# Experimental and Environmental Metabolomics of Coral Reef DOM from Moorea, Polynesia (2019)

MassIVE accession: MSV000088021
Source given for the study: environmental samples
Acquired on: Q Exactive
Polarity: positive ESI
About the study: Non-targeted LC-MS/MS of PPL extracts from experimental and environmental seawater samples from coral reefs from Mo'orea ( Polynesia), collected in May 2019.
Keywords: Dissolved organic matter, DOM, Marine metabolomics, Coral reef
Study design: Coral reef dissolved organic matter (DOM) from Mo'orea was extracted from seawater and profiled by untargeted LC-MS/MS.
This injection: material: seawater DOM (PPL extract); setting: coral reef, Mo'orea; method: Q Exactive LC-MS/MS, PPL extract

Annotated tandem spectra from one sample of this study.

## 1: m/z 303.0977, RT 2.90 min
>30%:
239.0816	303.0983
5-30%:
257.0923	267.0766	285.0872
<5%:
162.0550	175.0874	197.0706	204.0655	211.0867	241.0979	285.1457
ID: Ion formula C15H15N2O5+; adduct and structure open. (p = 1.00).
Annotated peaks: 303.0983 = precursor; 285.0872 = C15H13N2O4+ (H2O lost); 267.0766 = C15H11N2O3+ (2 H2O lost); 257.0923 = C14H13N2O3+ (CH2O2 lost); 239.0816 = C14H11N2O2+ (CH2O2 + H2O lost); 211.0867 = C13H11N2O+ (C2H4O4 lost); 204.0655 = C11H10NO3+ (C4H5NO2 lost); 197.0706 = C12H9N2O+ (C3H6O4 lost); 162.0550 = C9H8NO2+ (C6H7NO3 lost)

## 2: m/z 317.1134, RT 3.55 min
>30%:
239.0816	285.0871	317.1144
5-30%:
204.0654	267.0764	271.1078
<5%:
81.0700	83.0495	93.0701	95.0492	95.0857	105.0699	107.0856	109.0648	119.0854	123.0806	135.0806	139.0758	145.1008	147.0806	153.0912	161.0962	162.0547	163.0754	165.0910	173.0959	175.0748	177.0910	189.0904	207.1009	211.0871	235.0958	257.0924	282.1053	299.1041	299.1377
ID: Ion C16H17N2O5+, likely [M+H]+ of C16H16N2O5; structure open. (p = 0.85).
Annotated peaks: 317.1144 = precursor; 285.0871 = C15H13N2O4+ (CH4O lost); 271.1078 = C15H15N2O3+ (CH2O2 lost); 267.0764 = C15H11N2O3+ (CH6O2 lost); 257.0924 = C14H13N2O3+ (C2H4O2 lost); 239.0816 = C14H11N2O2+ (C2H6O3 lost); 235.0958 = C13H15O4+ (C3H2N2O lost); 211.0871 = C13H11N2O+ (C3H6O4 lost); 207.1009 = C12H15O3+ (C4H2N2O2 lost); 204.0654 = C11H10NO3+ (C5H7NO2 lost); 189.0904 = C12H13O2+ (C4H4N2O3 lost); 177.0910 = C11H13O2+ (C5H4N2O3 lost); 175.0748 = C11H11O2+ (C5H6N2O3 lost); 173.0959 = C12H13O+ (C4H4N2O4 lost); 165.0910 = C10H13O2+ (C6H4N2O3 lost); 163.0754 = C10H11O2+ (C6H6N2O3 lost); 162.0547 = C9H8NO2+ (C7H9NO3 lost); 161.0962 = C11H13O+ (C5H4N2O4 lost); 153.0912 = C9H13O2+ (C7H4N2O3 lost); 147.0806 = C10H11O+ (C6H6N2O4 lost); 145.1008 = C11H13+ (C5H4N2O5 lost); 139.0758 = C8H11O2+ (C8H6N2O3 lost); 135.0806 = C9H11O+ (C7H6N2O4 lost); 123.0806 = C8H11O+ (C8H6N2O4 lost); 119.0854 = C9H11+ (C7H6N2O5 lost); 109.0648 = C7H9O+; 107.0856 = C8H11+; 105.0699 = C8H9+; 95.0857 = C7H11+; 95.0492 = C6H7O+; 93.0701 = C7H9+; 83.0495 = C5H7O+; 81.0700 = C6H9+

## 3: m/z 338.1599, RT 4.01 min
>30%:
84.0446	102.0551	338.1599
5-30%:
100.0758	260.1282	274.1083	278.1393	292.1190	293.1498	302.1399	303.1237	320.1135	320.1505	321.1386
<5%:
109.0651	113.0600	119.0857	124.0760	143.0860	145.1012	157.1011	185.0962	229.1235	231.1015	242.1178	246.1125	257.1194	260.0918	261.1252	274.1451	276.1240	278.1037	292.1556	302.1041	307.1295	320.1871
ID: Ion C17H24NO6+, likely [M+H]+ of C17H23NO6; structure open. (p = 0.71).
Annotated peaks: 338.1599 = precursor; 320.1505 = C17H22NO5+ (H2O lost); 303.1237 = C17H19O5+ (H2O + NH3 lost); 302.1399 = C17H20NO4+ (2 H2O lost); 292.1190 = C15H18NO5+ (C2H6O lost); 278.1393 = C15H20NO4+ (C2H4O2 lost); 276.1240 = C15H18NO4+ (C2H6O2 lost); 274.1083 = C15H16NO4+ (C2H8O2 lost); 260.1282 = C15H18NO3+ (C2H6O3 lost); 246.1125 = C14H16NO3+ (C3H8O3 lost); 231.1015 = C14H15O3+ (C3H9NO3 lost); 185.0962 = C13H13O+ (C4H11NO5 lost); 143.0860 = C11H11+ (C6H13NO6 lost); 124.0760 = C7H10NO+; 102.0551 = C4H8NO2+; 100.0758 = C5H10NO+; 84.0446 = C4H6NO+

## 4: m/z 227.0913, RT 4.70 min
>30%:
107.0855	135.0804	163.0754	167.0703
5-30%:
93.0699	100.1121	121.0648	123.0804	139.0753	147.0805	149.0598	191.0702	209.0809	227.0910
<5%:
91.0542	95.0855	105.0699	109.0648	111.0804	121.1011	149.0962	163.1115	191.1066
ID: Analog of Hydroxyphenyllactic acid (O=C(O)C(O)Cc1ccc(O)cc1); mass difference +44.0262, +C2H4O. 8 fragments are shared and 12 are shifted. Likely C11H14O5, observed as [M+H]+. The link is tentative.
Annotated peaks: 227.0910 = precursor; 209.0809 = C11H13O4+ (H2O lost); 191.0702 = C11H11O3+ (2 H2O lost); 167.0703 = C9H11O3+ (C2H4O2 lost); 163.0754 = C10H11O2+ (CH2O2 + H2O lost); 149.0598 = C9H9O2+ (C2H6O3 lost); 139.0753 = C8H11O2+ (C3H4O3 lost); 135.0804 = C9H11O+ (C2H4O4 lost); 123.0804 = C8H11O+ (C3H4O4 lost); 111.0804 = C7H11O+ (C4H4O4 lost); 109.0648 = C7H9O+ (C4H6O4 lost); 95.0855 = C7H11+ (C4H4O5 lost); 93.0699 = C7H9+ (C4H6O5 lost); 91.0542 = C7H7+ (C4H8O5 lost)

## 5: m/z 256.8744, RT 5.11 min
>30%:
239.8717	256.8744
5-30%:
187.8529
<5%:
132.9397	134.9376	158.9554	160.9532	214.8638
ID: Unassigned.

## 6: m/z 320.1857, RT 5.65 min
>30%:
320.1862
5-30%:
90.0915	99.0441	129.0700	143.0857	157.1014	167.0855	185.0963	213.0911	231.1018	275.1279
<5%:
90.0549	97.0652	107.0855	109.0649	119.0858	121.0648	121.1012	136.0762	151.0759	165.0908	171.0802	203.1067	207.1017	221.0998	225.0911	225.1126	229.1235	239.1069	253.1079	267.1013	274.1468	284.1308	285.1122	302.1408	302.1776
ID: Ion formula C18H26NO4+; adduct and structure open. (p = 0.99).
Annotated peaks: 320.1862 = precursor; 275.1279 = C16H19O4+ (C2H7N lost); 239.1069 = C16H15O2+ (C2H11NO2 lost); 231.1018 = C14H15O3+ (C4H11NO lost); 225.1126 = C12H17O4+ (C6H9N lost); 225.0911 = C15H13O2+ (C3H13NO2 lost); 207.1017 = C12H15O3+ (C6H11NO lost); 203.1067 = C13H15O2+ (C5H11NO2 lost); 185.0963 = C13H13O+ (C5H13NO3 lost); 171.0802 = C12H11O+ (C6H15NO3 lost); 167.0855 = C13H11+ (C5H15NO4 lost); 165.0908 = C10H13O2+ (C8H13NO2 lost); 157.1014 = C12H13+ (C6H13NO4 lost); 151.0759 = C9H11O2+ (C9H15NO2 lost); 143.0857 = C11H11+ (C7H15NO4 lost); 136.0762 = C8H10NO+ (C10H16O3 lost); 129.0700 = C10H9+ (C8H17NO4 lost); 121.1012 = C9H13+ (C9H13NO4 lost); 121.0648 = C8H9O+ (C10H17NO3 lost); 119.0858 = C9H11+; 109.0649 = C7H9O+; 107.0855 = C8H11+; 99.0441 = C5H7O2+; 97.0652 = C6H9O+; 90.0915 = C4H12NO+; 90.0549 = C3H8NO2+

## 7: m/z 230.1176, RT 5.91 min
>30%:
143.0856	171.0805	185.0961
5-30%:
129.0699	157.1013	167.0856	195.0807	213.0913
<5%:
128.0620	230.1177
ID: Ion formula C14H16NO2+; adduct and structure open. (p = 0.99).
Annotated peaks: 230.1177 = precursor; 213.0913 = C14H13O2+ (NH3 lost); 195.0807 = C14H11O+ (H2O + NH3 lost); 185.0961 = C13H13O+ (CH3NO lost); 171.0805 = C12H11O+ (C2H5NO lost); 167.0856 = C13H11+ (CH5NO2 lost); 157.1013 = C12H13+ (C2H3NO2 lost); 143.0856 = C11H11+ (C3H5NO2 lost); 129.0699 = C10H9+ (C4H7NO2 lost)

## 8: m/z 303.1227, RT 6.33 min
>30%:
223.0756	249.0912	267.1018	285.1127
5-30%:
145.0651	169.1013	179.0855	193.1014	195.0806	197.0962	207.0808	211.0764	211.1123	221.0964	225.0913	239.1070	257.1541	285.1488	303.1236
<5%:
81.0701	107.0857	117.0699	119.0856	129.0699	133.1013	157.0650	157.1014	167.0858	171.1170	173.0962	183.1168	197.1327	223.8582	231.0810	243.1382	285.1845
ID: Ion formula C17H19O5+; adduct and structure open. (p = 1.00).
Annotated peaks: 303.1236 = precursor; 285.1127 = C17H17O4+ (H2O lost); 267.1018 = C17H15O3+ (2 H2O lost); 249.0912 = C17H13O2+ (3 H2O lost); 239.1070 = C16H15O2+ (CH2O2 + H2O lost); 225.0913 = C15H13O2+ (C2H6O3 lost); 223.0756 = C15H11O2+ (C2H8O3 lost); 221.0964 = C16H13O+ (CH6O4 lost); 211.1123 = C15H15O+ (C2H4O4 lost); 211.0764 = C14H11O2+ (C3H8O3 lost); 207.0808 = C15H11O+ (C2H8O4 lost); 197.0962 = C14H13O+ (C3H6O4 lost); 195.0806 = C14H11O+ (C3H8O4 lost); 193.1014 = C15H13+ (C2H6O5 lost); 183.1168 = C14H15+ (C3H4O5 lost); 179.0855 = C14H11+ (C3H8O5 lost); 169.1013 = C13H13+ (C4H6O5 lost); 167.0858 = C13H11+ (C4H8O5 lost); 157.1014 = C12H13+ (C5H6O5 lost); 145.0651 = C10H9O+ (C7H10O4 lost); 129.0699 = C10H9+ (C7H10O5 lost); 119.0856 = C9H11+ (C8H8O5 lost); 107.0857 = C8H11+ (C9H8O5 lost)

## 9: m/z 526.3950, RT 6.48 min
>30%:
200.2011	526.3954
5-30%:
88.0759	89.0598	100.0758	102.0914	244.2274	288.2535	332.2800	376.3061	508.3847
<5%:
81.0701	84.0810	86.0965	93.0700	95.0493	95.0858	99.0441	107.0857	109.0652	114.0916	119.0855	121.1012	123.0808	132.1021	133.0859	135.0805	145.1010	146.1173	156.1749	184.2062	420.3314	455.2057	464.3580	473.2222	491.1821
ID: Ion C26H56NO9+, likely [M+H]+ of C26H55NO9; structure open. (p = 0.72).
Annotated peaks: 526.3954 = precursor; 508.3847 = C26H54NO8+ (H2O lost); 464.3580 = C24H50NO7+ (C2H6O2 lost); 420.3314 = C22H46NO6+ (C4H10O3 lost); 376.3061 = C20H42NO5+ (C6H14O4 lost); 332.2800 = C18H38NO4+ (C8H18O5 lost); 288.2535 = C16H34NO3+; 244.2274 = C14H30NO2+; 200.2011 = C12H26NO+; 184.2062 = C12H26N+; 156.1749 = C10H22N+; 146.1173 = C7H16NO2+; 145.1010 = C11H13+; 135.0805 = C9H11O+; 133.0859 = C6H13O3+; 123.0808 = C8H11O+; 121.1012 = C9H13+; 114.0916 = C6H12NO+; 109.0652 = C7H9O+; 107.0857 = C8H11+; 102.0914 = C5H12NO+; 100.0758 = C5H10NO+; 99.0441 = C5H7O2+; 95.0858 = C7H11+; 95.0493 = C6H7O+; 89.0598 = C4H9O2+; 88.0759 = C4H10NO+; 86.0965 = C5H12N+; 81.0701 = C6H9+

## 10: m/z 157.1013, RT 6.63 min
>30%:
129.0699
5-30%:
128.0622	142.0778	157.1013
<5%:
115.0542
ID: Ion formula C12H13+; adduct and structure open. (p = 1.00).
Annotated peaks: 157.1013 = precursor; 142.0778 = C11H10+•; 129.0699 = C10H9+ (C2H4 lost)

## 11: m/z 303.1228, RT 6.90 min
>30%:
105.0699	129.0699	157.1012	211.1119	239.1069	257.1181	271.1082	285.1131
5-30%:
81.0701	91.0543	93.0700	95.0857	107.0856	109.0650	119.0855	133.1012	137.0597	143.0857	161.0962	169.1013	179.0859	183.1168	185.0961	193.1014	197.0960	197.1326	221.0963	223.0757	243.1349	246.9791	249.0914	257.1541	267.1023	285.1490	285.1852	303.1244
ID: Ion formula C17H19O5+; adduct and structure open. (p = 0.99).
Annotated peaks: 303.1244 = precursor; 285.1131 = C17H17O4+ (H2O lost); 267.1023 = C17H15O3+ (2 H2O lost); 257.1181 = C16H17O3+ (CH2O2 lost); 249.0914 = C17H13O2+ (3 H2O lost); 239.1069 = C16H15O2+ (CH2O2 + H2O lost); 223.0757 = C15H11O2+ (C2H8O3 lost); 221.0963 = C16H13O+ (CH6O4 lost); 211.1119 = C15H15O+ (C2H4O4 lost); 197.1326 = C15H17+ (C2H2O5 lost); 197.0960 = C14H13O+ (C3H6O4 lost); 193.1014 = C15H13+ (C2H6O5 lost); 185.0961 = C13H13O+ (C4H6O4 lost); 183.1168 = C14H15+ (C3H4O5 lost); 179.0859 = C14H11+ (C3H8O5 lost); 169.1013 = C13H13+ (C4H6O5 lost); 161.0962 = C11H13O+ (C6H6O4 lost); 157.1012 = C12H13+ (C5H6O5 lost); 143.0857 = C11H11+ (C6H8O5 lost); 137.0597 = C8H9O2+ (C9H10O3 lost); 133.1012 = C10H13+ (C7H6O5 lost); 129.0699 = C10H9+ (C7H10O5 lost); 119.0855 = C9H11+ (C8H8O5 lost); 109.0650 = C7H9O+ (C10H10O4 lost); 107.0856 = C8H11+ (C9H8O5 lost); 105.0699 = C8H9+ (C9H10O5 lost); 95.0857 = C7H11+; 93.0700 = C7H9+; 91.0543 = C7H7+; 81.0701 = C6H9+

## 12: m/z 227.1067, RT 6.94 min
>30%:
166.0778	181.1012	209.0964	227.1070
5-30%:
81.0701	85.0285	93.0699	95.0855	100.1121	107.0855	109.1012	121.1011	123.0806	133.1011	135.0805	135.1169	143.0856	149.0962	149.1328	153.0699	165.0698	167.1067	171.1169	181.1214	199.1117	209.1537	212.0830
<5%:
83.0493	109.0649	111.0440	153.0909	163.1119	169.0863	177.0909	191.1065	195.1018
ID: Ion formula C15H15O2+; adduct and structure open. (p = 1.00).
Annotated peaks: 227.1070 = precursor; 209.0964 = C15H13O+ (H2O lost); 199.1117 = C14H15O+ (CO lost); 181.1012 = C14H13+ (CH2O2 lost); 177.0909 = C11H13O2+ (C4H2 lost); 171.1169 = C13H15+ (C2O2 lost); 166.0778 = C13H10+•; 165.0698 = C13H9+ (C2H6O2 lost); 153.0699 = C12H9+ (C3H6O2 lost); 143.0856 = C11H11+ (C4H4O2 lost); 135.0805 = C9H11O+ (C6H4O lost); 123.0806 = C8H11O+ (C7H4O lost); 111.0440 = C6H7O2+ (C9H8 lost); 109.0649 = C7H9O+ (C8H6O lost); 107.0855 = C8H11+ (C7H4O2 lost); 95.0855 = C7H11+ (C8H4O2 lost); 93.0699 = C7H9+ (C8H6O2 lost); 85.0285 = C4H5O2+ (C11H10 lost); 83.0493 = C5H7O+ (C10H8O lost); 81.0701 = C6H9+ (C9H6O2 lost)

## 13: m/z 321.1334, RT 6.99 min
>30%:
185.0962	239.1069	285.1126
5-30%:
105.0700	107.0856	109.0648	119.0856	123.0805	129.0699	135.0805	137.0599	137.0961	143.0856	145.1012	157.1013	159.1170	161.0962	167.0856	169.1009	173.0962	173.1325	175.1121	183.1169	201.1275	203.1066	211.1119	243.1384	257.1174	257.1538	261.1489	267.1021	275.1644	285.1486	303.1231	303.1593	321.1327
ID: Ion formula C17H21O6+; adduct and structure open. (p = 1.00).
Annotated peaks: 321.1327 = precursor; 303.1231 = C17H19O5+ (H2O lost); 285.1126 = C17H17O4+ (2 H2O lost); 267.1021 = C17H15O3+ (3 H2O lost); 257.1174 = C16H17O3+ (CH2O2 + H2O lost); 243.1384 = C16H19O2+ (CH2O4 lost); 239.1069 = C16H15O2+ (CH6O4 lost); 211.1119 = C15H15O+ (C2H6O5 lost); 203.1066 = C13H15O2+ (C4H6O4 lost); 201.1275 = C14H17O+ (C3H4O5 lost); 185.0962 = C13H13O+ (C4H8O5 lost); 183.1169 = C14H15+ (C3H6O6 lost); 175.1121 = C12H15O+ (C5H6O5 lost); 173.1325 = C13H17+ (C4H4O6 lost); 173.0962 = C12H13O+ (C5H8O5 lost); 169.1009 = C13H13+ (C4H8O6 lost); 167.0856 = C13H11+ (C4H10O6 lost); 161.0962 = C11H13O+ (C6H8O5 lost); 159.1170 = C12H15+ (C5H6O6 lost); 157.1013 = C12H13+ (C5H8O6 lost); 145.1012 = C11H13+ (C6H8O6 lost); 143.0856 = C11H11+ (C6H10O6 lost); 137.0961 = C9H13O+ (C8H8O5 lost); 137.0599 = C8H9O2+ (C9H12O4 lost); 135.0805 = C9H11O+ (C8H10O5 lost); 129.0699 = C10H9+ (C7H12O6 lost); 123.0805 = C8H11O+ (C9H10O5 lost); 119.0856 = C9H11+; 109.0648 = C7H9O+; 107.0856 = C8H11+; 105.0700 = C8H9+

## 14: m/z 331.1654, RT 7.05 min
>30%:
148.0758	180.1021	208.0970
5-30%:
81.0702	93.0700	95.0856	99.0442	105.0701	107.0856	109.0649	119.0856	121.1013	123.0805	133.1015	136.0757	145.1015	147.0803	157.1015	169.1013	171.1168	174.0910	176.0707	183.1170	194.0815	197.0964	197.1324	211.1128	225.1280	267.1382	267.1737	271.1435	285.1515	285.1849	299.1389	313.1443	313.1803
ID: Ion formula C18H23N2O4+; adduct and structure open. (p = 0.97).
Annotated peaks: 299.1389 = C17H19N2O3+ (CH4O lost); 271.1435 = C16H19N2O2+ (C2H4O2 lost); 225.1280 = C16H17O+ (C2H6N2O3 lost); 211.1128 = C15H15O+ (C3H8N2O3 lost); 208.0970 = C11H14NO3+ (C7H9NO lost); 197.1324 = C15H17+ (C3H6N2O4 lost); 197.0964 = C14H13O+ (C4H10N2O3 lost); 194.0815 = C10H12NO3+ (C8H11NO lost); 183.1170 = C14H15+ (C4H8N2O4 lost); 180.1021 = C10H14NO2+ (C8H9NO2 lost); 176.0707 = C10H10NO2+ (C8H13NO2 lost); 174.0910 = C11H12NO+ (C7H11NO3 lost); 171.1168 = C13H15+ (C5H8N2O4 lost); 169.1013 = C13H13+ (C5H10N2O4 lost); 157.1015 = C12H13+ (C6H10N2O4 lost); 148.0758 = C9H10NO+ (C9H13NO3 lost); 147.0803 = C10H11O+ (C8H12N2O3 lost); 145.1015 = C11H13+ (C7H10N2O4 lost); 136.0757 = C8H10NO+ (C10H13NO3 lost); 133.1015 = C10H13+ (C8H10N2O4 lost); 123.0805 = C8H11O+; 121.1013 = C9H13+; 119.0856 = C9H11+; 109.0649 = C7H9O+; 107.0856 = C8H11+; 105.0701 = C8H9+; 99.0442 = C5H7O2+; 95.0856 = C7H11+; 93.0700 = C7H9+; 81.0702 = C6H9+

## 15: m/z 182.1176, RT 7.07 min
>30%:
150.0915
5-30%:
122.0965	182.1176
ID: Ion C10H16NO2+, likely [M+H]+ of C10H15NO2; structure open. Likely class: Pyridines and derivatives. (p = 0.94).
Annotated peaks: 182.1176 = precursor; 150.0915 = C9H12NO+ (CH4O lost); 122.0965 = C8H12N+ (C2H4O2 lost)

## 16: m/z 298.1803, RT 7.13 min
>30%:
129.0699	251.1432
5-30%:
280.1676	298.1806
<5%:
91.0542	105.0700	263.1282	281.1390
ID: Ion formula C19H24NO2+; adduct and structure open. (p = 1.00).
Annotated peaks: 298.1806 = precursor; 251.1432 = C18H19O+ (CH5NO lost); 129.0699 = C10H9+ (C9H15NO2 lost)

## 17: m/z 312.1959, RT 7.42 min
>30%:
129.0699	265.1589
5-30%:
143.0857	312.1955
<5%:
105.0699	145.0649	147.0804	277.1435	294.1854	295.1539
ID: Ion formula C20H26NO2+; adduct and structure open. (p = 1.00).
Annotated peaks: 312.1955 = precursor; 265.1589 = C19H21O+ (CH5NO lost); 145.0649 = C10H9O+ (C10H17NO lost); 143.0857 = C11H11+ (C9H15NO2 lost); 129.0699 = C10H9+ (C10H17NO2 lost)

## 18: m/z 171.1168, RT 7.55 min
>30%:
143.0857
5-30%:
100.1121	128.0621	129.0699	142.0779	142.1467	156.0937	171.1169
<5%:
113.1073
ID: Ion formula C13H15+; adduct and structure open. (p = 0.99).
Annotated peaks: 171.1169 = precursor; 143.0857 = C11H11+ (C2H4 lost); 142.0779 = C11H10+•; 129.0699 = C10H9+ (C3H6 lost)
